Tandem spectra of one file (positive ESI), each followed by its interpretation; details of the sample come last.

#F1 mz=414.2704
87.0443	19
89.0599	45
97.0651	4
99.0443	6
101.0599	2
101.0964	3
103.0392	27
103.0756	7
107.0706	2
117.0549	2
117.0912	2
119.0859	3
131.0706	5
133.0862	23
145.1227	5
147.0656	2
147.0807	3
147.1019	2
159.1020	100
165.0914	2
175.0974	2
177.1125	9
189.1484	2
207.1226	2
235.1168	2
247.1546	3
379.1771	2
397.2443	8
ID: Ion C18H40NO9+, likely [M+NH4]+ of C18H36O9; structure open. Likely class: Carboxylic acids and derivatives. Retention time: 6.4 min.
Structure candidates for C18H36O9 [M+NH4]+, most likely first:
  0.34 CCCCOC(=O)COCCOCCOCCOCCOCCOCCO
  0.04 C=COCCOCCOCCOCCOCCOCCOCCOCCO
  0.62 something else
Peak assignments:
  397.2443 = C18H37O9+ (loss of NH3)
  177.1125 = C8H17O4+
  159.1020 = C8H15O3+
  145.1227 = C8H17O2+
  131.0706 = C6H11O3+
  103.0756 = C5H11O2+
  103.0392 = C4H7O3+
  99.0443 = C5H7O2+
  97.0651 = C6H9O+
  89.0599 = C4H9O2+
  87.0443 = C4H7O2+

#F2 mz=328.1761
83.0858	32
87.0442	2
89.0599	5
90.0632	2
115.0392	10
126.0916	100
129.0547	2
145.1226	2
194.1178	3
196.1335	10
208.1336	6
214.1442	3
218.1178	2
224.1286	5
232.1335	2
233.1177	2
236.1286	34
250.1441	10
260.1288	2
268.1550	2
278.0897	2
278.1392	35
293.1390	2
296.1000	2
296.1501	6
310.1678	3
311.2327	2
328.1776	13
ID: Composition C16H26NO6+; not identified further. Retention time: 6.4 min.
Peak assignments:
  328.1776 = C16H26NO6+ precursor
  296.1501 = C15H22NO5+ (loss of CH4O)
  278.1392 = C15H20NO4+ (loss of CH6O2)
  250.1441 = C14H20NO3+ (loss of C2H6O3)
  236.1286 = C13H18NO3+ (loss of C3H8O3)
  224.1286 = C12H18NO3+
  208.1336 = C12H18NO2+
  196.1335 = C11H18NO2+
  126.0916 = C7H12NO+
  115.0392 = C5H7O3+
  89.0599 = C4H9O2+
  83.0858 = C6H11+

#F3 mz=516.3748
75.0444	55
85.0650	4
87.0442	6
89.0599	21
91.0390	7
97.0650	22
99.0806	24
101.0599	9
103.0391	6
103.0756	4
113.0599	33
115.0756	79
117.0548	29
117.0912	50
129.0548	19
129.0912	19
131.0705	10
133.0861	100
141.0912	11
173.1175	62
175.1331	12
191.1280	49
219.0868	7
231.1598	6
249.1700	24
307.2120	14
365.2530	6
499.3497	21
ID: Ion C24H54NO10+, likely [M+NH4]+ of C24H50O10; structure open. Retention time: 6.4 min.
Peak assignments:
  499.3497 = C24H51O10+ (loss of NH3)
  249.1700 = C12H25O5+
  231.1598 = C12H23O4+
  219.0868 = C9H15O6+
  191.1280 = C9H19O4+
  175.1331 = C9H19O3+
  173.1175 = C9H17O3+
  141.0912 = C8H13O2+
  131.0705 = C6H11O3+
  129.0912 = C7H13O2+
  129.0548 = C6H9O3+
  117.0912 = C6H13O2+
  117.0548 = C5H9O3+
  115.0756 = C6H11O2+
  113.0599 = C6H9O2+
  103.0391 = C4H7O3+
  101.0599 = C5H9O2+
  99.0806 = C6H11O+
  97.0650 = C6H9O+
  91.0390 = C3H7O3+
  89.0599 = C4H9O2+
  87.0442 = C4H7O2+
  75.0444 = C3H7O2+

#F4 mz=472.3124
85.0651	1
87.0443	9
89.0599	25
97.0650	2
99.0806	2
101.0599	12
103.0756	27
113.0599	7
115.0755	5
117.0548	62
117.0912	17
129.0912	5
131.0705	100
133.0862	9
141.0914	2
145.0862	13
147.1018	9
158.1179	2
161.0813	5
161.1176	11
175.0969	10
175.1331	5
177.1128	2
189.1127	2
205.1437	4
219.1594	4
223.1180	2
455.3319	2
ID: Ion C21H46NO10+, likely [M+NH4]+ of C21H42O10; structure open. Likely class: Carboxylic acids and derivatives. Retention time: 6.4 min.
Structure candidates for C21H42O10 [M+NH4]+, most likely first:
  0.25 COC(=O)CCOCCOCCOCCOCCOCCOCCOCCOC(C)C
  0.12 CCOCCOCCOCCOCCOCCOCCOCCOCCC(=O)OCC
  0.03 CCCOCCOCCOCCOCCOCCOCCOCCOCCC(=O)OC
  0.60 something else
Peak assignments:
  175.1331 = C9H19O3+
  175.0969 = C8H15O4+
  161.1176 = C8H17O3+
  161.0813 = C7H13O4+
  147.1018 = C7H15O3+
  145.0862 = C7H13O3+
  131.0705 = C6H11O3+
  129.0912 = C7H13O2+
  117.0912 = C6H13O2+
  117.0548 = C5H9O3+
  115.0755 = C6H11O2+
  113.0599 = C6H9O2+
  103.0756 = C5H11O2+
  101.0599 = C5H9O2+
  89.0599 = C4H9O2+
  87.0443 = C4H7O2+

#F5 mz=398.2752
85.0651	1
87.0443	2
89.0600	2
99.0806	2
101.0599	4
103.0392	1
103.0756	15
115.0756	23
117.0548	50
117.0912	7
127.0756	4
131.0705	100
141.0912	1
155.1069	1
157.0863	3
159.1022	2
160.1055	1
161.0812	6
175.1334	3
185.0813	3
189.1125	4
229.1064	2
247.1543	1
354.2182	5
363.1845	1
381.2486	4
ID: Ion C18H40NO8+, likely [M+NH4]+ of C18H36O8; structure open. Retention time: 6.3 min.
Peak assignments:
  189.1125 = C9H17O4+
  161.0812 = C7H13O4+
  131.0705 = C6H11O3+
  117.0912 = C6H13O2+
  117.0548 = C5H9O3+
  115.0756 = C6H11O2+
  103.0756 = C5H11O2+
  101.0599 = C5H9O2+

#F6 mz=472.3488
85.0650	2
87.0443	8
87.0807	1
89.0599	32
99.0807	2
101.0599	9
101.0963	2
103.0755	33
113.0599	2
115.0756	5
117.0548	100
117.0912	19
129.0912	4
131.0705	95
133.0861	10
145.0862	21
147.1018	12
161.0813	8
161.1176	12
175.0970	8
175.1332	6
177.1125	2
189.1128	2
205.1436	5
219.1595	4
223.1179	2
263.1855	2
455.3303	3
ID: Ion C22H50NO9+, likely [M+NH4]+ of C22H46O9; structure open. Likely class: Organooxygen compounds. Retention time: 6.4 min.
Peak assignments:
  219.1595 = C11H23O4+
  205.1436 = C10H21O4+
  175.1332 = C9H19O3+
  175.0970 = C8H15O4+
  161.1176 = C8H17O3+
  161.0813 = C7H13O4+
  147.1018 = C7H15O3+
  145.0862 = C7H13O3+
  131.0705 = C6H11O3+
  117.0912 = C6H13O2+
  117.0548 = C5H9O3+
  115.0756 = C6H11O2+
  103.0755 = C5H11O2+
  101.0599 = C5H9O2+
  89.0599 = C4H9O2+
  87.0443 = C4H7O2+

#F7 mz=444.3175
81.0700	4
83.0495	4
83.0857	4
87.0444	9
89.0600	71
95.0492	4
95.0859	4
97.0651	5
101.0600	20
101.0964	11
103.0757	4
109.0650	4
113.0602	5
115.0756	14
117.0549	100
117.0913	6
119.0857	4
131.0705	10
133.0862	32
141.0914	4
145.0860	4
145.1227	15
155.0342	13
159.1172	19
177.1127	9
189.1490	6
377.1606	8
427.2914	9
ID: Ion C20H46NO9+, likely [M+NH4]+ of C20H42O9; structure open. Likely class: Organooxygen compounds. Retention time: 6.4 min.
Structure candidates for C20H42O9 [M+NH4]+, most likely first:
  0.30 CCCCOCCOCCOCCOCCOCCOCCOCCOCCO
  0.05 CC(C)COCCOCCOCCOCCOCCOCCOCCOCCO
  0.65 something else
Peak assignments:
  427.2914 = C20H43O9+ (loss of NH3)
  189.1490 = C10H21O3+
  177.1127 = C8H17O4+
  159.1172 = C12H15+
  155.0342 = C7H7O4+
  145.1227 = C8H17O2+
  145.0860 = C7H13O3+
  141.0914 = C8H13O2+
  131.0705 = C6H11O3+
  117.0913 = C6H13O2+
  117.0549 = C5H9O3+
  115.0756 = C6H11O2+
  113.0602 = C6H9O2+
  109.0650 = C7H9O+
  103.0757 = C5H11O2+
  101.0964 = C6H13O+
  101.0600 = C5H9O2+
  97.0651 = C6H9O+
  95.0492 = C6H7O+
  89.0600 = C4H9O2+
  87.0444 = C4H7O2+
  83.0495 = C5H7O+
  81.0700 = C6H9+

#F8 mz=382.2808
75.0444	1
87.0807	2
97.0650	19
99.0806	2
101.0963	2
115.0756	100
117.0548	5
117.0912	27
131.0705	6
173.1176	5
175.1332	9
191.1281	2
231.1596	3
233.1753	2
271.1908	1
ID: Ion C18H40NO7+, likely [M+NH4]+ of C18H36O7; structure open. Likely class: Organooxygen compounds. Retention time: 6.4 min.
Structure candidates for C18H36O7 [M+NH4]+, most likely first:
  0.07 CC(O)COC(C)COC(C)COC(C)COC(C)COCC1CO1 (in silico)
  0.04 CC(O)COC(C)COCC(C)OCC(C)OCC1COC(C)(C)O1
  0.03 CC(=O)COCC(C)OCC(C)OCC(C)OCC(C)OCC(C)O (in silico)
  0.86 something else
Peak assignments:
  175.1332 = C9H19O3+
  173.1176 = C9H17O3+
  131.0705 = C6H11O3+
  117.0912 = C6H13O2+
  117.0548 = C5H9O3+
  115.0756 = C6H11O2+
  97.0650 = C6H9O+

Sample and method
Source given for the study: environmental samples
Instrument: Q Exactive
Preparation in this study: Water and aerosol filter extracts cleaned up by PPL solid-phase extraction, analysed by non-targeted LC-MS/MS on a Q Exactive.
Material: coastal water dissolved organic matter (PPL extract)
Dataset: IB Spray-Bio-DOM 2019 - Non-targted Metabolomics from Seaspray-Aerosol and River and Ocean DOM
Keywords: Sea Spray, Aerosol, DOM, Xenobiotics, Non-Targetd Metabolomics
